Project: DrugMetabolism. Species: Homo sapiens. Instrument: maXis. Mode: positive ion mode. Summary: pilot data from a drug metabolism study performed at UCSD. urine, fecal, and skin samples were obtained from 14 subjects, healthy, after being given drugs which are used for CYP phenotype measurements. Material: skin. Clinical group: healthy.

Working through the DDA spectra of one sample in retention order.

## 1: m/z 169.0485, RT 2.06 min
strong (>30%): 141.0547 [C7H9O3+ loss of CO] 169.0494 [C8H9O4+ (precursor)]
medium (5-30%): 109.0269 [C6H5O2+ loss of C2H4O2] 123.0811 126.0277
weak (<5%): 81.0650 96.0451 109.0613 125.0545 127.9801 136.0378 151.0660 153.0877 165.9359
Best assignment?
Ion C8H9O4+, likely [M+H]+ of C8H8O4; structure open. Estimated probability 0.90.
Candidates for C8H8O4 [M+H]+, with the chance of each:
0.39 2,6-Dimethoxyquinone, COC1=CC(=O)C=C(OC)C1=O
0.07 (3-hydroxy-4-methoxyphenyl) formate, COc1ccc(OC=O)cc1O
0.06 (4-hydroxy-3-methoxyphenyl) formate, COc1cc(OC=O)ccc1O
0.48 not listed

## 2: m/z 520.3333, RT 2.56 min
strong (>30%): 89.0555 133.0842 [C6H13O3+] 503.3058 [C22H47O12+ loss of NH3] 504.3106 520.3315 [C22H50NO12+ (precursor)]
medium (5-30%): 177.1114 [C8H17O4+] 219.1044 221.1385 [C10H21O5+] 265.1359 267.1608 268.1602 277.0675 309.1893 337.1078
What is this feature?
Ion formula C22H50NO12+; adduct and structure open. Likely class: Organooxygen compounds. Estimated probability 1.00.

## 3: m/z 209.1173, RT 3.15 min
strong (>30%): 149.0588 [C9H9O2+ loss of C3H8O]
medium (5-30%): 93.0678 [C7H9+] 105.0317 [C7H5O+] 123.0775 135.0855 135.1155 [C10H15+ loss of C2H2O3] 145.1007 [C11H13+ loss of CH2O2 + H2O] 153.0880 163.1099 [C11H15O+ loss of CH2O2] 181.1232 [C11H17O2+ loss of CO] 191.1455 209.1168 [C12H17O3+ (precursor)]
weak (<5%): 95.0788 99.0435 [C5H7O2+]
Best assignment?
Ion formula C12H17O3+; adduct and structure open. Estimated probability 1.00.

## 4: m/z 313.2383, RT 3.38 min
strong (>30%): 277.2167 [C18H29O2+ loss of 2 H2O] 295.2274 [C18H31O3+ loss of H2O]
medium (5-30%): 99.0768 123.1150 [C9H15+] 133.0997 [C10H13+] 135.1144 147.1155 [C11H15+] 149.0584 [C9H9O2+] 149.1305 [C11H17+] 165.1261 [C11H17O+] 195.1368 [C12H19O2+] 259.2055 [C18H27O+ loss of 3 H2O] 278.2186 296.2310
Annotation?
Ion formula C18H33O4+; adduct and structure open. Estimated probability 1.00.

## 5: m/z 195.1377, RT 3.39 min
strong (>30%): 81.0659 149.1309 [C11H17+ loss of CH2O2] 195.1379 [C12H19O2+ (precursor)]
medium (5-30%): 79.0513 93.0660 95.0818 97.0614 107.0836 [C8H11+ loss of C4H8O2] 121.0975 123.1142 133.0997 [C10H13+ loss of C2H6O2] 135.1140 159.1147 [C12H15+ loss of 2 H2O] 177.1266 [C12H17O+ loss of H2O]
What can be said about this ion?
Ion formula C12H19O2+; adduct and structure open. Estimated probability 1.00.

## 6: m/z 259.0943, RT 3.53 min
strong (>30%): 259.0945 [C13H16NaO4+ (precursor)]
weak (<5%): 123.1104 139.0752 [C8H11O2+]
Best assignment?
Ion C13H16NaO4+, likely [M+Na]+ of C13H16O4; structure open. Likely class: Benzene and substituted derivatives. This ion alone may not settle the call. Estimated probability 0.93.

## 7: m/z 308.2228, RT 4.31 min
strong (>30%): 192.1368 [C12H18NO+] 290.2112 [C18H28NO2+ loss of H2O] 293.2119 308.2230 [C18H30NO3+ (precursor)]
medium (5-30%): 109.1008 [C8H13+] 163.0757 [C10H11O2+] 164.1059 [C10H14NO+] 189.1115 193.1446 207.1400 211.1297 [C12H19O3+ loss of C6H11N] 271.1628 291.2145 306.2115
Identity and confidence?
Tentative composition C18H30NO3+. Estimated probability 0.74.

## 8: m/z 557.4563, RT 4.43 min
strong (>30%): 557.4570 [C36H61O4+ (precursor)]
medium (5-30%): 521.4347 [C36H57O2+ loss of 2 H2O] 522.4433 539.4457 [C36H59O3+ loss of H2O] 540.4476
weak (<5%): 125.0948 [C8H13O+] 175.1507 231.2100 [C17H27+] 261.1078 279.2325 [C18H31O2+] 303.2339 313.2516 [C22H33O+] 373.3155 555.4420
What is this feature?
Ion formula C36H61O4+; adduct and structure open. Estimated probability 0.98.

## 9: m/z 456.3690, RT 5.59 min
strong (>30%): 102.0507 130.0472 148.0601 [C5H10NO4+] 172.0959 [C8H14NO3+] 190.1058 [C8H16NO4+] 396.3124 [C23H42NO4+ loss of C3H8O] 414.3170 [C23H44NO5+ loss of C3H6] 456.3716 [C26H50NO5+ (precursor)]
medium (5-30%): 84.0401 191.1772 [C14H23+] 205.1906 415.3310 437.3446 454.3602
Identity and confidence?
Ion C26H50NO5+, likely [M+H]+ of C26H49NO5; structure open. Likely class: Carboxylic acids and derivatives. Estimated probability 0.94.
Candidates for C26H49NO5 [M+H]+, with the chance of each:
0.12 CCCCCCCCCCCCCCCCCC(=O)NC(CCC(=O)O)C(=O)OC(C)C (in silico)
0.06 CCCCCCCCCCCCCCCCCC(=O)NC(CCC(=O)OC(C)C)C(=O)O (in silico)
0.82 not listed

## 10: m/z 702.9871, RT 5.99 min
strong (>30%): 87.0401 99.0779 108.0827 [C4H11FNO+] 115.0720 117.0899 [C6H13O2+] 137.1061 [C8H13N2+] 175.1319 200.1217 203.1283 204.1524 229.1387 [C16H18F+] 233.1767 291.2184 365.1365
Annotation?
Ion C18H21FKN4O18S2+; neutral C18H21FN4O18S2, RDBE 10; structure open.
